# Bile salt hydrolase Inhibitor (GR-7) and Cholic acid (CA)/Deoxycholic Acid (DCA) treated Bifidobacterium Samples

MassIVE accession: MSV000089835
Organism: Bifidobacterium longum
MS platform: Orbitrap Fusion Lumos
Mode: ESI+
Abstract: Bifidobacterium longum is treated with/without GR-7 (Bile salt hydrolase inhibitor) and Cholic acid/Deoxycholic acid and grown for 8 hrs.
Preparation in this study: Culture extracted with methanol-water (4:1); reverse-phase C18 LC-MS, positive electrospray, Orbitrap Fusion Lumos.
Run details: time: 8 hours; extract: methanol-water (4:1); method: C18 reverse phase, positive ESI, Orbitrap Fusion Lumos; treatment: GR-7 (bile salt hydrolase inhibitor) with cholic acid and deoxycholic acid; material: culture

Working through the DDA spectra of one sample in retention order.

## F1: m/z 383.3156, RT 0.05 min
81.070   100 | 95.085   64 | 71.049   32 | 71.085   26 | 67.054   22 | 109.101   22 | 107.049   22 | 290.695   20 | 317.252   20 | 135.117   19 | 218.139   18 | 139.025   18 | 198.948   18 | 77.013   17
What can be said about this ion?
Ion formula C23H43O4+; adduct and structure open. Possibly formed in the source. Confidence 0.99.
Peak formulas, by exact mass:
67.054 = C5H7+
71.049 = C4H7O+
71.085 = C5H11+
81.070 = C6H9+
95.085 = C7H11+
107.049 = C7H7O+
109.101 = C8H13+
135.117 = C10H15+

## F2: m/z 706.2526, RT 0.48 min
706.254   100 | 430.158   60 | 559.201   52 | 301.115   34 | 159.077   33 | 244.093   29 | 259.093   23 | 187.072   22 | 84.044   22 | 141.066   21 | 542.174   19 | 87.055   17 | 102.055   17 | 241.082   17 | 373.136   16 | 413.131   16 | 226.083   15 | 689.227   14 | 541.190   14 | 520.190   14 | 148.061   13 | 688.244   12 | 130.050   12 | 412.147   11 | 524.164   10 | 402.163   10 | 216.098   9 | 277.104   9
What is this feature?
Likely formula C26H39N7O16 ([M+H]+, ion C26H40N7O16+). Class: Polypeptides. Confidence 0.96.
Peak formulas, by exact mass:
84.044 = C4H6NO+
87.055 = C3H7N2O+
102.055 = C4H8NO2+
130.050 = C5H8NO3+
141.066 = C6H9N2O2+
159.077 = C6H11N2O3+
301.115 = C11H17N4O6+
373.136 = C16H23NO9+•
402.163 = C17H26N2O9+•
412.147 = C18H24N2O9+•
413.131 = C18H23NO10+•
430.158 = C18H26N2O10+•
688.244 = C26H38N7O15+
689.227 = C26H37N6O16+
706.254 = C26H40N7O16+ (precursor)
Candidates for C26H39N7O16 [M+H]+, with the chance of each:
CC(NC(=O)C(N)CC(=O)O)C(=O)NC(CC(N)=O)C(=O)NC(CCC(=O)O)C(=O)NC(CCC(=O)O)C(=O)NC(CCC(=O)O)C(=O)O (in silico) 11%
something else 89%

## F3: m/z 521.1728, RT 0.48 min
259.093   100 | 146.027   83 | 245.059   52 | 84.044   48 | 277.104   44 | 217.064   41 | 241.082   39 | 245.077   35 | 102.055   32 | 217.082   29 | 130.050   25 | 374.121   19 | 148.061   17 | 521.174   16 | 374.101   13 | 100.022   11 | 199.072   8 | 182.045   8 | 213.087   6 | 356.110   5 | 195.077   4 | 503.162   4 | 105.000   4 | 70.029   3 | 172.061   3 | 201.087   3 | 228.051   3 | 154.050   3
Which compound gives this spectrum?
Likely formula C19H28N4O13 ([M+H]+, ion C19H29N4O13+). Confidence 0.98.
Peak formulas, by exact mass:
84.044 = C4H6NO+
102.055 = C4H8NO2+
130.050 = C5H8NO3+
148.061 = C5H10NO4+
182.045 = C8H8NO4+
195.077 = C9H11N2O3+
199.072 = C8H11N2O4+
213.087 = C9H13N2O4+
217.064 = C16H9O+
217.082 = C8H13N2O5+
241.082 = C10H13N2O5+
245.059 = C17H9O2+
245.077 = C9H13N2O6+
259.093 = C10H15N2O6+
277.104 = C10H17N2O7+
503.162 = C19H27N4O12+
521.174 = C19H29N4O13+ (precursor)

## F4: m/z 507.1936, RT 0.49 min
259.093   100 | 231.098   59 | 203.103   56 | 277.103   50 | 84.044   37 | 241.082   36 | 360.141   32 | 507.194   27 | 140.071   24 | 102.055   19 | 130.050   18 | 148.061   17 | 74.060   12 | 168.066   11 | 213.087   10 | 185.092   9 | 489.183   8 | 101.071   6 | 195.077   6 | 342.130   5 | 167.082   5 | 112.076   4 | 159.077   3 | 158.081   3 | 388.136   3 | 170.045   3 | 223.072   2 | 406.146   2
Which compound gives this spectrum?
Likely formula C19H30N4O12 ([M+H]+, ion C19H31N4O12+). Class: Polypeptides. Confidence 1.00.
Peak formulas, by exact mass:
74.060 = C3H8NO+
84.044 = C4H6NO+
101.071 = C4H9N2O+
102.055 = C4H8NO2+
112.076 = C6H10NO+
130.050 = C5H8NO3+
140.071 = C7H10NO2+
148.061 = C5H10NO4+
167.082 = C8H11N2O2+
168.066 = C8H10NO3+
185.092 = C8H13N2O3+
195.077 = C9H11N2O3+
203.103 = C8H15N2O4+
213.087 = C9H13N2O4+
231.098 = C9H15N2O5+
241.082 = C10H13N2O5+
259.093 = C10H15N2O6+
277.103 = C10H17N2O7+
342.130 = C14H20N3O7+
360.141 = C14H22N3O8+
489.183 = C19H29N4O11+
507.194 = C19H31N4O12+ (precursor)
Candidates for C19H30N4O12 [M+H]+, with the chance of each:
CC(O)C(N)C(=O)NC(CCC(=O)O)C(=O)NC(CCC(=O)O)C(=O)NC(CCC(=O)O)C(=O)O (in silico) 11%
something else 89%

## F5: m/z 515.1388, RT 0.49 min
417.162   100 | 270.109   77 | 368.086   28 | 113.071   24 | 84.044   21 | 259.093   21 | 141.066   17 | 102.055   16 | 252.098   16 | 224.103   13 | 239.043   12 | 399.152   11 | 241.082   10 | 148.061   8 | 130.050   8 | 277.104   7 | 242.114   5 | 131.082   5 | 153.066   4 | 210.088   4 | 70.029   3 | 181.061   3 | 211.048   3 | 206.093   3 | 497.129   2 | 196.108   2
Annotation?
Likely formula C16H27N4O13P ([M+H]+, ion C16H28N4O13P+). Confidence 0.99.
Peak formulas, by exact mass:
84.044 = C4H6NO+
102.055 = C4H8NO2+
113.071 = C5H9N2O+
130.050 = C5H8NO3+
131.082 = C5H11N2O2+
141.066 = C6H9N2O2+
148.061 = C5H10NO4+
153.066 = C7H9N2O2+
224.103 = C10H14N3O3+
239.043 = C6H12N2O6P+
241.082 = C10H13N2O5+
242.114 = C10H16N3O4+
252.098 = C11H14N3O4+
259.093 = C10H15N2O6+
270.109 = C11H16N3O5+
399.152 = C14H28N2O9P+
417.162 = C16H25N4O9+

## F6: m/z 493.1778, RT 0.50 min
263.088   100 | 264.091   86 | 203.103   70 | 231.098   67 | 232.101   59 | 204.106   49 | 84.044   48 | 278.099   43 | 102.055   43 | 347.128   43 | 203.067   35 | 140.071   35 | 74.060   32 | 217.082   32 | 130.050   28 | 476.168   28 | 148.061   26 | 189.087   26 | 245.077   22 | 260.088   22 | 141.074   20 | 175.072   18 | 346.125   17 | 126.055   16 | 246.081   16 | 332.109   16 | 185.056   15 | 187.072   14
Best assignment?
Likely formula C18H28N4O12 ([M+H]+, ion C18H29N4O12+). Confidence 1.00.
Peak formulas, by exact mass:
74.060 = C3H8NO+
84.044 = C4H6NO+
102.055 = C4H8NO2+
126.055 = C6H8NO2+
130.050 = C5H8NO3+
140.071 = C7H10NO2+
148.061 = C5H10NO4+
175.072 = C6H11N2O4+
185.056 = C7H9N2O4+
187.072 = C7H11N2O4+
189.087 = C7H13N2O4+
203.067 = C7H11N2O5+
203.103 = C8H15N2O4+
217.082 = C8H13N2O5+
231.098 = C9H15N2O5+
245.077 = C9H13N2O6+
260.088 = C9H14N3O6+
263.088 = C9H15N2O7+
278.099 = C9H16N3O7+
332.109 = C12H18N3O8+
347.128 = C10H23N2O11+

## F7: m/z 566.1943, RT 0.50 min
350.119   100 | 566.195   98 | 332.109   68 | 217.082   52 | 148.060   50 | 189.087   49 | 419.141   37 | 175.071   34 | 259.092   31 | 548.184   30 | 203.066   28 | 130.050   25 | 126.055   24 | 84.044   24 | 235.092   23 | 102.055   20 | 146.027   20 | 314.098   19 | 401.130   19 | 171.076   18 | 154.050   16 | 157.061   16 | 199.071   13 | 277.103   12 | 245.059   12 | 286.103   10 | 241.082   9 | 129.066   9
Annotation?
Likely formula C20H31N5O14 ([M+H]+, ion C20H32N5O14+). Class: Polypeptides. Confidence 0.96.
Peak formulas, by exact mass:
84.044 = C4H6NO+
102.055 = C4H8NO2+
126.055 = C6H8NO2+
129.066 = C5H9N2O2+
130.050 = C5H8NO3+
148.060 = C5H10NO4+
154.050 = C7H8NO3+
157.061 = C6H9N2O3+
171.076 = C7H11N2O3+
175.071 = C6H11N2O4+
189.087 = C7H13N2O4+
199.071 = C8H11N2O4+
203.066 = C7H11N2O5+
217.082 = C8H13N2O5+
235.092 = C8H15N2O6+
241.082 = C10H13N2O5+
245.059 = C17H9O2+
259.092 = C10H15N2O6+
277.103 = C10H17N2O7+
286.103 = C11H16N3O6+
314.098 = C12H16N3O7+
332.109 = C12H18N3O8+
350.119 = C12H20N3O9+
401.130 = C15H21N4O9+
419.141 = C15H23N4O10+
548.184 = C20H30N5O13+
566.195 = C20H32N5O14+ (precursor)
Candidates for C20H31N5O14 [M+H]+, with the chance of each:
NC(CO)C(=O)NC(CCC(=O)O)C(=O)NC(CC(=O)O)C(=O)NC(CO)C(=O)NC(CCC(=O)O)C(=O)O (in silico) 10%
CC(O)C(NC(=O)C(N)CC(=O)O)C(=O)NC(CC(=O)O)C(=O)NC(CO)C(=O)NC(CCC(=O)O)C(=O)O (in silico) 5%
something else 85%

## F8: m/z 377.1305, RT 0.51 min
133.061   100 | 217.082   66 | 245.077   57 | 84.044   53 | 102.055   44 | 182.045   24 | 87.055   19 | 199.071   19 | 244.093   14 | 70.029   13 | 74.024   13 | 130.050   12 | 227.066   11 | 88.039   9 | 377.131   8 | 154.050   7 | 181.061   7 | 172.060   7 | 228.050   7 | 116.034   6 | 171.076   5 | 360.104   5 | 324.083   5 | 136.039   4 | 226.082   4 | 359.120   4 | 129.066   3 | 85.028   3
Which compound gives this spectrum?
Likely formula C13H20N4O9 ([M+H]+, ion C13H21N4O9+). Confidence 0.98.
Peak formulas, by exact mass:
70.029 = C3H4NO+
74.024 = C2H4NO2+
84.044 = C4H6NO+
87.055 = C3H7N2O+
88.039 = C3H6NO2+
102.055 = C4H8NO2+
116.034 = C4H6NO3+
130.050 = C5H8NO3+
133.061 = C4H9N2O3+
136.039 = C7H6NO2+
154.050 = C7H8NO3+
171.076 = C7H11N2O3+
172.060 = C7H10NO4+
181.061 = C8H9N2O3+
182.045 = C8H8NO4+
199.071 = C8H11N2O4+
217.082 = C8H13N2O5+
227.066 = C9H11N2O5+
228.050 = C9H10NO6+
244.093 = C9H14N3O5+
245.077 = C9H13N2O6+
324.083 = C13H14N3O7+
360.104 = C13H18N3O9+
377.131 = C13H21N4O9+ (precursor)
Candidates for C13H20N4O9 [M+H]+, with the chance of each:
Asp-Glu-Asn, NC(=O)CC(NC(=O)C(CCC(=O)O)NC(=O)C(N)CC(=O)O)C(=O)O 46%
Glu-Asp-Asn, NC(=O)CC(NC(=O)C(CC(=O)O)NC(=O)C(N)CCC(=O)O)C(=O)O 3%
something else 51%

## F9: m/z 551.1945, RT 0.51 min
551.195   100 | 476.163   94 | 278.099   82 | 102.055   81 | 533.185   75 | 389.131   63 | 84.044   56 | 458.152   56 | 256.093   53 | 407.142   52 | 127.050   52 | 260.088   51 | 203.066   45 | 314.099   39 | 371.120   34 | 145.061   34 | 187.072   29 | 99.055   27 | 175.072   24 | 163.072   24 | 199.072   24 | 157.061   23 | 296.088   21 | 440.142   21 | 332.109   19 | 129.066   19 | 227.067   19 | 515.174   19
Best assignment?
Likely formula C19H30N6O13 ([M+H]+, ion C19H31N6O13+). Class: Polypeptides. Confidence 0.99.
Peak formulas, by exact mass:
84.044 = C4H6NO+
99.055 = C4H7N2O+
102.055 = C4H8NO2+
127.050 = C5H7N2O2+
129.066 = C5H9N2O2+
145.061 = C5H9N2O3+
157.061 = C6H9N2O3+
163.072 = C5H11N2O4+
256.093 = C10H14N3O5+
260.088 = C9H14N3O6+
278.099 = C9H16N3O7+
296.088 = C12H14N3O6+
314.099 = C12H16N3O7+
332.109 = C12H18N3O8+
371.120 = C14H19N4O8+
440.142 = C17H22N5O9+
458.152 = C17H24N5O10+
476.163 = C17H26N5O11+
515.174 = C19H27N6O11+
533.185 = C19H29N6O12+
551.195 = C19H31N6O13+ (precursor)

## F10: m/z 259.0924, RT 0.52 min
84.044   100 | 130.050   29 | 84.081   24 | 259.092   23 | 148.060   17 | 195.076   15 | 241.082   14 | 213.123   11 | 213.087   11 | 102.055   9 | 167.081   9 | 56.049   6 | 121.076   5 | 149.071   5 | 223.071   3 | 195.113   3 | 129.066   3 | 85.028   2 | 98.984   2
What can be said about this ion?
Ion formula C10H15N2O6+; adduct and structure open. Confidence 1.00.
Peak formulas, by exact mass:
56.049 = C3H6N+
84.044 = C4H6NO+
84.081 = C5H10N+
102.055 = C4H8NO2+
121.076 = C7H9N2+
130.050 = C5H8NO3+
148.060 = C5H10NO4+
149.071 = C8H9N2O+
167.081 = C8H11N2O2+
195.076 = C9H11N2O3+
213.087 = C9H13N2O4+
241.082 = C10H13N2O5+
259.092 = C10H15N2O6+ (precursor)

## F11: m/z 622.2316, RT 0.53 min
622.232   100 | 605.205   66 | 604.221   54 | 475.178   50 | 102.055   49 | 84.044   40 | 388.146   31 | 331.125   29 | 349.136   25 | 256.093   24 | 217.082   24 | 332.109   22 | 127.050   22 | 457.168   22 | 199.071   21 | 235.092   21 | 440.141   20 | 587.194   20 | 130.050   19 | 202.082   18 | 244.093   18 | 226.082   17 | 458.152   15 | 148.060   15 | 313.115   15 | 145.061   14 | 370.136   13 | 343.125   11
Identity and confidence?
Likely formula C22H35N7O14 ([M+H]+, ion C22H36N7O14+). Class: Polypeptides. Confidence 1.00.
Peak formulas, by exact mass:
84.044 = C4H6NO+
102.055 = C4H8NO2+
127.050 = C5H7N2O2+
130.050 = C5H8NO3+
145.061 = C5H9N2O3+
148.060 = C5H10NO4+
199.071 = C8H11N2O4+
202.082 = C7H12N3O4+
217.082 = C8H13N2O5+
226.082 = C9H12N3O4+
235.092 = C8H15N2O6+
244.093 = C9H14N3O5+
256.093 = C10H14N3O5+
313.115 = C12H17N4O6+
331.125 = C12H19N4O7+
332.109 = C12H18N3O8+
343.125 = C13H19N4O7+
349.136 = C12H21N4O8+
370.136 = C14H20N5O7+
388.146 = C14H22N5O8+
440.141 = C17H22N5O9+
457.168 = C17H25N6O9+
458.152 = C17H24N5O10+
587.194 = C22H31N6O13+
604.221 = C22H34N7O13+
605.205 = C22H33N6O14+
622.232 = C22H36N7O14+ (precursor)

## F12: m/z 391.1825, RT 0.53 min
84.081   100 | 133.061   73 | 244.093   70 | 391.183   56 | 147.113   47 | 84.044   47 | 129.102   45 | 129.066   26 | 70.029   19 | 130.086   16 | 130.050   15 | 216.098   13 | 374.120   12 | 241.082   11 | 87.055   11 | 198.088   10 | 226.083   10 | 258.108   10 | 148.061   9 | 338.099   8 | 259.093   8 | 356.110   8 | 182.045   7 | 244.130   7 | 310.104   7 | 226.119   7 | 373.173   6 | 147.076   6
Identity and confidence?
Likely formula C15H26N4O8 ([M+H]+, ion C15H27N4O8+). Confidence 0.99.
Peak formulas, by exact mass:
70.029 = C3H4NO+
84.044 = C4H6NO+
84.081 = C5H10N+
87.055 = C3H7N2O+
129.066 = C5H9N2O2+
129.102 = C6H13N2O+
130.050 = C5H8NO3+
130.086 = C6H12NO2+
133.061 = C4H9N2O3+
147.076 = C5H11N2O3+
147.113 = C6H15N2O2+
148.061 = C5H10NO4+
182.045 = C8H8NO4+
198.088 = C8H12N3O3+
216.098 = C8H14N3O4+
226.083 = C9H12N3O4+
226.119 = C10H16N3O3+
241.082 = C10H13N2O5+
244.093 = C9H14N3O5+
258.108 = C10H16N3O5+
259.093 = C10H15N2O6+
310.104 = C13H16N3O6+
391.183 = C15H27N4O8+ (precursor)

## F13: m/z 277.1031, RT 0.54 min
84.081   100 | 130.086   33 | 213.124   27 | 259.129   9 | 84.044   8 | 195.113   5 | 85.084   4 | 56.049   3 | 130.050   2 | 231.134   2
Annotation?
Ion formula C10H17N2O7+; adduct and structure open. Confidence 1.00.
Peak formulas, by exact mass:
84.044 = C4H6NO+
84.081 = C5H10N+
130.086 = C6H12NO2+

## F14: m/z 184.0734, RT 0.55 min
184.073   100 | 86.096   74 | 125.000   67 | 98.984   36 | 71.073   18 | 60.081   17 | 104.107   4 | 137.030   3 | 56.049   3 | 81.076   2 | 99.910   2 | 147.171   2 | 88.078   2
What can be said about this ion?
[M]+ of Phosphocholine (C5H15NO4P); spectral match. C[N+](C)(C)CCOP(=O)(O)O.
Peak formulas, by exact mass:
56.049 = C3H6N+
60.081 = C3H10N+ protonated trimethylamine
86.096 = C5H12N+
98.984 = H4O4P+
104.107 = C5H14NO+ choline
125.000 = C2H6O4P+
184.073 = C5H15NO4P+ (precursor)

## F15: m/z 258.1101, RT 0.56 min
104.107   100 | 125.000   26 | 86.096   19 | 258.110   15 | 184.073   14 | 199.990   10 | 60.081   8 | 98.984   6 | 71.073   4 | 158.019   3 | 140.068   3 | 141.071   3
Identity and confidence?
[M+H]+, C8H20NO6P, C[N+](C)(C)CCOP(=O)([O-])OCC(O)CO, Glycero-3-phosphocholine [level 2]. (Glycerophospholipids).
Peak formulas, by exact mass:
60.081 = C3H10N+
86.096 = C5H12N+
98.984 = H4O4P+
104.107 = C5H14NO+
125.000 = C2H6O4P+
184.073 = C5H15NO4P+
258.110 = C8H21NO6P+ (precursor)

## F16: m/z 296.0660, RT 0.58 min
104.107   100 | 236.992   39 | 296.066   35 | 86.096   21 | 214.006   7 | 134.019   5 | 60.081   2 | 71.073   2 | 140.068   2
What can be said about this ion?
C8H20NO6P, seen as [M+K]+; assigned to Glycero-3-phosphocholine, C[N+](C)(C)CCOP(=O)([O-])OCC(O)CO. Class: Glycerophospholipids. Confidence 0.95.
Peak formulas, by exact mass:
86.096 = C5H12N+
104.107 = C5H14NO+ choline
236.992 = C5H11KO6P+ (piece *CCOP(=O)([O-])OCC(O)CO)
296.066 = C8H20KNO6P+ (precursor)
Candidates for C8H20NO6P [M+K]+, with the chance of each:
Glycero-3-phosphocholine, C[N+](C)(C)CCOP(=O)([O-])OCC(O)CO 95%
something else 5%

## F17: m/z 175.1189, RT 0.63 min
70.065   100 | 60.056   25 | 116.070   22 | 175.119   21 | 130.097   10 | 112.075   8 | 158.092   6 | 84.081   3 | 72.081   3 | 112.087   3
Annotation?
Arginine, C6H14N4O2, [M+H]+, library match (level 2). SMILES N=C(N)NCCCC(N)C(=O)O.
Peak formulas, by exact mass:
70.065 = C4H8N+
72.081 = C4H10N+
112.087 = C5H10N3+
116.070 = C5H10NO2+ (piece *CCCC(N)C(=O)O)
130.097 = C5H12N3O+
158.092 = C6H12N3O2+
175.119 = C6H15N4O2+ (precursor)

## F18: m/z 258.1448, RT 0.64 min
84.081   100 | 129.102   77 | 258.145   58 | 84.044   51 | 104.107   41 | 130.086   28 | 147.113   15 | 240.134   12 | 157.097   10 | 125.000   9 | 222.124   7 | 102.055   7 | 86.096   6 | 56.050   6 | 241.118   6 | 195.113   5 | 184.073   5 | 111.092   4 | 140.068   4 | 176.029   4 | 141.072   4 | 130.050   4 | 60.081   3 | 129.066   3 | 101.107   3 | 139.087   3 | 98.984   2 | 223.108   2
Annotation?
Ion formula C11H20N3O4+; adduct and structure open. Class: Carboxylic acids and derivatives. Confidence 1.00.
Peak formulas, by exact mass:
56.050 = C3H6N+
84.044 = C4H6NO+
84.081 = C5H10N+
86.096 = C5H12N+
102.055 = C4H8NO2+
104.107 = C5H14NO+
111.092 = C6H11N2+
129.102 = C6H13N2O+
130.086 = C6H12NO2+
147.113 = C6H15N2O2+
157.097 = C7H13N2O2+
195.113 = C10H15N2O2+
222.124 = C11H16N3O2+
240.134 = C11H18N3O3+
241.118 = C11H17N2O4+
258.145 = C11H20N3O4+ (precursor)

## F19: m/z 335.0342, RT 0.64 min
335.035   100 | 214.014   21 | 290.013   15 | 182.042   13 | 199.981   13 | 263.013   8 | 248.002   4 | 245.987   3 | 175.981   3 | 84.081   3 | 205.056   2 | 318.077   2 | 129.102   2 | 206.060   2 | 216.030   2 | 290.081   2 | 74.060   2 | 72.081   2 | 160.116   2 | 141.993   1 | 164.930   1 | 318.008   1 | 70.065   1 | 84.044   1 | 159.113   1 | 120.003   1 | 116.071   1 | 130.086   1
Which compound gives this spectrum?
Likely formula C9H16N2O6S2 ([M+Na]+, ion C9H16N2NaO6S2+). Confidence 0.99.
Peak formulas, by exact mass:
70.065 = C4H8N+
72.081 = C4H10N+
74.060 = C3H8NO+
84.044 = C4H6NO+
84.081 = C5H10N+
116.071 = C5H10NO2+
129.102 = C6H13N2O+
130.086 = C6H12NO2+
141.993 = C3H5NNaO2S+
159.113 = C7H15N2O2+
175.981 = C3H7NNaO2S2+
182.042 = C6H9NNaO4+
199.981 = C5H7NNaO2S2+
214.014 = C6H9NNaO4S+
216.030 = C6H11NNaO4S+
245.987 = C6H9NNaO4S2+
248.002 = C6H11NNaO4S2+
263.013 = C6H12N2NaO4S2+
290.013 = C8H13NNaO5S2+
335.035 = C9H16N2NaO6S2+ (precursor)
Candidates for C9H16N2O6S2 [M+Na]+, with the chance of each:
CC(O)C(=O)NC(CSSCC(N)C(=O)O)C(=O)O (in silico) 11%
CC(NC(CSSCC(N)C(=O)O)C(=O)O)C(=O)O 8%
something else 81%

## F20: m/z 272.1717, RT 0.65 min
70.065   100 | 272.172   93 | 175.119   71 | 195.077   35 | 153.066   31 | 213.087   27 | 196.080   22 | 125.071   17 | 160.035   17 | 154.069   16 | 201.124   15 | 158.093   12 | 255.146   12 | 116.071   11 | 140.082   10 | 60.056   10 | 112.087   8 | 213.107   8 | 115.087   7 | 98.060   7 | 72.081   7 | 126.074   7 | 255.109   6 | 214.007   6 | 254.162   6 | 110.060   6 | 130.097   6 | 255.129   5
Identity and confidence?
Likely formula C11H21N5O3 ([M+H]+, ion C11H22N5O3+). Confidence 0.97.
Peak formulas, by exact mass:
70.065 = C4H8N+
72.081 = C4H10N+
98.060 = C5H8NO+
110.060 = C6H8NO+
112.087 = C5H10N3+
115.087 = C5H11N2O+
116.071 = C5H10NO2+
125.071 = C6H9N2O+
130.097 = C5H12N3O+
140.082 = C6H10N3O+
153.066 = C7H9N2O2+
158.093 = C6H12N3O2+
175.119 = C6H15N4O2+
201.124 = C9H17N2O3+
254.162 = C11H20N5O2+
255.146 = C11H19N4O3+
272.172 = C11H22N5O3+ (precursor)
Candidates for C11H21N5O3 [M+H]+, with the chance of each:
Prolylarginine, N=C(N)NCCCC(NC(=O)C1CCCN1)C(=O)O 15%
something else 85%

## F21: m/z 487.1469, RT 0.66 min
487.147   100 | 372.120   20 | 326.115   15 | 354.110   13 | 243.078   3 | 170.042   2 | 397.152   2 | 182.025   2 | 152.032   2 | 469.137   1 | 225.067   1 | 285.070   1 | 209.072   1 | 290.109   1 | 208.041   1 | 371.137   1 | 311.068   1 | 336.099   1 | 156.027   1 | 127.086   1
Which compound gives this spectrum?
Likely formula C17H28N4O9S ([M+Na]+, ion C17H28N4NaO9S+). This ion alone may not settle the call. Confidence 0.90.
Peak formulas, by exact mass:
152.032 = C5H7NNaO3+
170.042 = C5H9NNaO4+
182.025 = C6H9NNaO2S+
208.041 = C8H11NNaO2S+
209.072 = C8H14N2NaOS+
311.068 = C11H16N2NaO5S+
326.115 = C12H21N3NaO4S+
354.110 = C13H21N3NaO5S+
372.120 = C13H23N3NaO6S+
397.152 = C15H26N4NaO5S+
469.137 = C17H26N4NaO8S+
487.147 = C17H28N4NaO9S+ (precursor)

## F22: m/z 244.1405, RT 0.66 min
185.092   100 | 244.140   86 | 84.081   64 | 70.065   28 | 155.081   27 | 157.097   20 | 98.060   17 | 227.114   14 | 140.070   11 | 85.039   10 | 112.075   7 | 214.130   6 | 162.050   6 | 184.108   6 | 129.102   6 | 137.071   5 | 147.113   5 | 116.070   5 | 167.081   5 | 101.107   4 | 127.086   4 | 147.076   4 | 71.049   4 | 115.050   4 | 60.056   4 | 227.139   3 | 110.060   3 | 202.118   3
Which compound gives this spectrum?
Likely formula C9H17N5O3 ([M+H]+, ion C9H18N5O3+). Class: Carboxylic acids and derivatives. Confidence 0.96.
Peak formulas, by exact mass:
70.065 = C4H8N+
84.081 = C5H10N+
85.039 = C3H5N2O+
98.060 = C5H8NO+
101.107 = C5H13N2+
112.075 = C6H10NO+
116.070 = C5H10NO2+
127.086 = C6H11N2O+
129.102 = C6H13N2O+
137.071 = C7H9N2O+
140.070 = C7H10NO2+
147.076 = C5H11N2O3+
147.113 = C6H15N2O2+
155.081 = C7H11N2O2+
157.097 = C7H13N2O2+
167.081 = C8H11N2O2+
184.108 = C8H14N3O2+
185.092 = C8H13N2O3+
214.130 = C8H16N5O2+
227.114 = C9H15N4O3+
244.140 = C9H18N5O3+ (precursor)
